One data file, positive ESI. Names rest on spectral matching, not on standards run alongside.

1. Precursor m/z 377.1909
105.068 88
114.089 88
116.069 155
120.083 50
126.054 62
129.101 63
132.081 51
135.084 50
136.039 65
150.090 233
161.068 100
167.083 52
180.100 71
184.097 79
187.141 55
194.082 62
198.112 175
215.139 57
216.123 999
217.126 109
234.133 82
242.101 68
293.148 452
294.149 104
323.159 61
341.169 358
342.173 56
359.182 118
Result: Ion C16H29N2O8+, likely [M+H]+ of C16H28N2O8; structure open. Class: Carboxylic acids and derivatives. tR 42 s.
Structure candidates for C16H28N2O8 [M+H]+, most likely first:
- CC(C)C(NCC(=O)C(O)C(O)C(O)CO)C(=O)N1CCCC1C(=O)O (in silico) 0.14
- not listed 0.86
Peak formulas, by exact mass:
- 105.068 C8H9+
- 114.089 C6H12NO+
- 116.069 C5H10NO2+
- 126.054 C6H8NO2+
- 129.101 C6H13N2O+
- 132.081 C9H10N+
- 136.039 C7H6NO2+
- 150.090 C9H12NO+
- 167.083 C13H11+
- 180.100 C10H14NO2+
- 184.097 C9H14NO3+
- 194.082 C10H12NO3+
- 198.112 C10H16NO3+
- 215.139 C10H19N2O3+
- 216.123 C10H18NO4+
- 234.133 C10H20NO5+
- 242.101 C11H16NO5+
- 293.148 C15H21N2O4+ (CH8O4 lost)
- 323.159 C16H23N2O5+ (3 H2O lost)
- 341.169 C16H25N2O6+ (2 H2O lost)
- 359.182 C16H27N2O7+ (H2O lost)

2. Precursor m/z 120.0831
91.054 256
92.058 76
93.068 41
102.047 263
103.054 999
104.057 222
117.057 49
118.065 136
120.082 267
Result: Composition C8H10N+; not identified further. tR 32 s.
Peak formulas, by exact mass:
- 91.054 C7H7+ (CH3N lost)
- 93.068 C7H9+ (HCN lost)
- 103.054 C8H7+ (NH3 lost)
- 120.082 C8H10N+ precursor

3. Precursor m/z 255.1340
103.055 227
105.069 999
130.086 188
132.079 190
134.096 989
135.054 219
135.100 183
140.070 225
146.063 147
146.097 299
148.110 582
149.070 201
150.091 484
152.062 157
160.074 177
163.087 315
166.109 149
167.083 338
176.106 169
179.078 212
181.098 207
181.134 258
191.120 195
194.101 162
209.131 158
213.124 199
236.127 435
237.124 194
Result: Best ion formula, uncertain: C12H19N2O4+. tR 56 s.
Peak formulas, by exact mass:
- 103.055 C8H7+
- 105.069 C8H9+
- 130.086 C6H12NO2+
- 132.079 C9H10N+
- 134.096 C9H12N+
- 135.054 C7H7N2O+
- 140.070 C7H10NO2+
- 146.097 C10H12N+
- 148.110 C10H14N+
- 149.070 C8H9N2O+
- 150.091 C9H12NO+
- 160.074 C10H10NO+ (C2H9NO3 lost)
- 163.087 C9H11N2O+ (C3H8O3 lost)
- 166.109 C6H16NO4+ (C6H3N lost)
- 167.083 C8H11N2O2+ (C4H8O2 lost)
- 176.106 C11H14NO+ (CH5NO3 lost)
- 181.098 C9H13N2O2+ (C3H6O2 lost)
- 181.134 C10H17N2O+ (C2H2O3 lost)
- 191.120 C11H15N2O+ (CH2O2 + H2O lost)
- 213.124 C10H17N2O3+ (C2H2O lost)
- 237.124 C12H17N2O3+ (H2O lost)

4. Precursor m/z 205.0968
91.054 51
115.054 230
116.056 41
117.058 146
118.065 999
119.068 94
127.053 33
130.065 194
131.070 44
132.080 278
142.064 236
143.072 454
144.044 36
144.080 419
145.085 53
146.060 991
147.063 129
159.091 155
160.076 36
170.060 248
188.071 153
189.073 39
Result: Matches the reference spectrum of Tryptophan. Formula C11H12N2O2, ion [M+H]+, structure NC(Cc1c[nH]c2ccccc12)C(=O)O. tR 53 s.
Peak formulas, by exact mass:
- 91.054 C7H7+
- 115.054 C9H7+ (C2H6N2O2 lost)
- 118.065 C8H8N+ from *c1c[nH]c2ccccc12
- 127.053 C10H7+ (CH6N2O2 lost)
- 130.065 C9H8N+ indolylmethyl (quinolinium)
- 132.080 C9H10N+ from *Cc1c[nH]c2ccccc12
- 142.064 C10H8N+ (CH5NO2 lost)
- 144.080 C10H10N+ (CH3NO2 lost)
- 146.060 C9H8NO+ (C2H5NO lost)
- 159.091 C10H11N2+ tryptophan immonium
- 170.060 C11H8NO+ (H2O + NH3 lost)
- 188.071 C11H10NO2+ (NH3 lost)

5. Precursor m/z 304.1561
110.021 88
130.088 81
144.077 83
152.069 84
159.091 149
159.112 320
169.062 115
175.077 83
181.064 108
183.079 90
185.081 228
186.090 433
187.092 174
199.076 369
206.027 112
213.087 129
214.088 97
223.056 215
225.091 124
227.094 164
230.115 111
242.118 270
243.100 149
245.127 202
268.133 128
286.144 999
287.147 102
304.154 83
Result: Ion C17H22NO4+, likely [M+H]+ of C17H21NO4; structure open. tR 47 s.
Structure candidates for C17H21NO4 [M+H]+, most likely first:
- Hydromorphinol, CN1CCC23c4c5ccc(O)c4OC2C(O)CCC3(O)C1C5 0.26
- CN1CCC23COc4c(O)ccc(c42)CC1C3(O)CCC=O 0.14
- nor-6-Oxycodol, COc1ccc2c3c1OC1C(O)CCC4(O)C(C2)NCCC314 0.11
- COc1ccc2c(c1O)C13CCNC(C2)C1(O)CCC(=O)C3 0.04
- not listed 0.45
Peak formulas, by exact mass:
- 152.069 C8H10NO2+
- 175.077 C11H11O2+
- 183.079 C13H11O+
- 185.081 C9H13O4+
- 186.090 C12H12NO+
- 199.076 C13H11O2+
- 214.088 C13H12NO2+ (C4H10O2 lost)
- 225.091 C15H13O2+ (C2H9NO2 lost)
- 230.115 C14H16NO2+ (C3H6O2 lost)
- 242.118 C15H16NO2+ (C2H6O2 lost)
- 243.100 C15H15O3+ (C2H7NO lost)
- 268.133 C17H18NO2+ (2 H2O lost)
- 286.144 C17H20NO3+ (H2O lost)
- 304.154 C17H22NO4+ precursor

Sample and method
Organisms in the study include: Homo sapiens, Rattus norvegicus
Instrument: maXis
Preparation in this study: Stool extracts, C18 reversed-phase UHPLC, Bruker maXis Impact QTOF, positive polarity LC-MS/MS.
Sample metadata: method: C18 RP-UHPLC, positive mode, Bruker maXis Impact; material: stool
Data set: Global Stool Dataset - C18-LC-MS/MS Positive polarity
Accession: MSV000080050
